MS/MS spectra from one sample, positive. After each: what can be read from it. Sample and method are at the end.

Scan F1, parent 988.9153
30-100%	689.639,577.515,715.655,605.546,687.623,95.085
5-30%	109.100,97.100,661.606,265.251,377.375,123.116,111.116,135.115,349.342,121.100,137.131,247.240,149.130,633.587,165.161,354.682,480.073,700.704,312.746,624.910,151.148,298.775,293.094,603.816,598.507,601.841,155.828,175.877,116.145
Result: triacylglycerol; TG 60:2; C63H118O6; [M+NH4]+. RT 73.4 min.
Assigned peaks: 95.085 C7H11+ | 97.100 C7H13+ | 109.100 C8H13+ | 111.116 C8H15+ | 121.100 C9H13+ | 123.116 C9H15+ | 135.115 C10H15+ | 137.131 C10H17+ | 149.130 C11H17+ | 247.240 C18H31+ | 265.251 C18H33O+ | 349.342 C24H45O+ | 377.375 C26H49O+ | 577.515 C37H69O4+ | 605.546 C39H73O4+ | 661.606 C43H81O4+ | 687.623 C45H83O4+ | 689.639 C45H85O4+ | 715.655 C47H87O4+

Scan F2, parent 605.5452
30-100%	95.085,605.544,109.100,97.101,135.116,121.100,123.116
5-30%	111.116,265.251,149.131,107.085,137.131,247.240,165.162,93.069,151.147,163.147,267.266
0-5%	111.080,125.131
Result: Composition C39H73O4+; not identified further. Likely class: Glycerolipids. RT 73.4 min.
Assigned peaks: 93.069 C7H9+ | 95.085 C7H11+ | 97.101 C7H13+ | 107.085 C8H11+ | 109.100 C8H13+ | 111.080 C7H11O+ | 111.116 C8H15+ | 121.100 C9H13+ | 123.116 C9H15+ | 125.131 C9H17+ | 135.116 C10H15+ | 137.131 C10H17+ | 149.131 C11H17+ | 151.147 C11H19+ | 163.147 C12H19+ | 165.162 C12H21+ | 247.240 C18H31+ | 265.251 C18H33O+ | 267.266 C18H35O+ | 605.544 precursor

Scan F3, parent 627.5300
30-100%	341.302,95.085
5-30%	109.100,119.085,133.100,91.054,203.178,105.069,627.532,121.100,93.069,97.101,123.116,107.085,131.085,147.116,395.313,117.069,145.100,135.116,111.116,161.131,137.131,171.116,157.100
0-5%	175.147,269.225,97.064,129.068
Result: C41H71O4+; most likely C41H72O5 as [M+H-H2O]+. No structure assigned. Likely class: Glycerolipids. RT 73.3 min.
Assigned peaks: 91.054 C7H7+ | 93.069 C7H9+ | 95.085 C7H11+ | 97.064 C6H9O+ | 97.101 C7H13+ | 105.069 C8H9+ | 107.085 C8H11+ | 109.100 C8H13+ | 111.116 C8H15+ | 117.069 C9H9+ | 119.085 C9H11+ | 121.100 C9H13+ | 123.116 C9H15+ | 129.068 C10H9+ | 131.085 C10H11+ | 133.100 C10H13+ | 135.116 C10H15+ | 137.131 C10H17+ | 145.100 C11H13+ | 147.116 C11H15+ | 157.100 C12H13+ | 161.131 C12H17+ | 171.116 C13H15+ | 175.147 C13H19+ | 203.178 C15H23+ | 269.225 C20H29+ | 341.302 C21H41O3+ | 395.313 C24H43O4+ | 627.532 precursor

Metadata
Organism or sample type: Homo sapiens
Instrument: LTQ Orbitrap Velos
Preparation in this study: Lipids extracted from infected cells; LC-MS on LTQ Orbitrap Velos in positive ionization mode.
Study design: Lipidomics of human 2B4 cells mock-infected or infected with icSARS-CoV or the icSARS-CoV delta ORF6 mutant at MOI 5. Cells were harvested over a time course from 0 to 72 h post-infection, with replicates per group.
Time: 24 h post-infection
Method: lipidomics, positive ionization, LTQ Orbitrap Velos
Treatment: icSARS-CoV infection
Material: cells
Dose: MOI 5
Strain: 2B4
Title: Lipidomics charactarization of SARS infected 2B4 cells positive ionization
MassIVE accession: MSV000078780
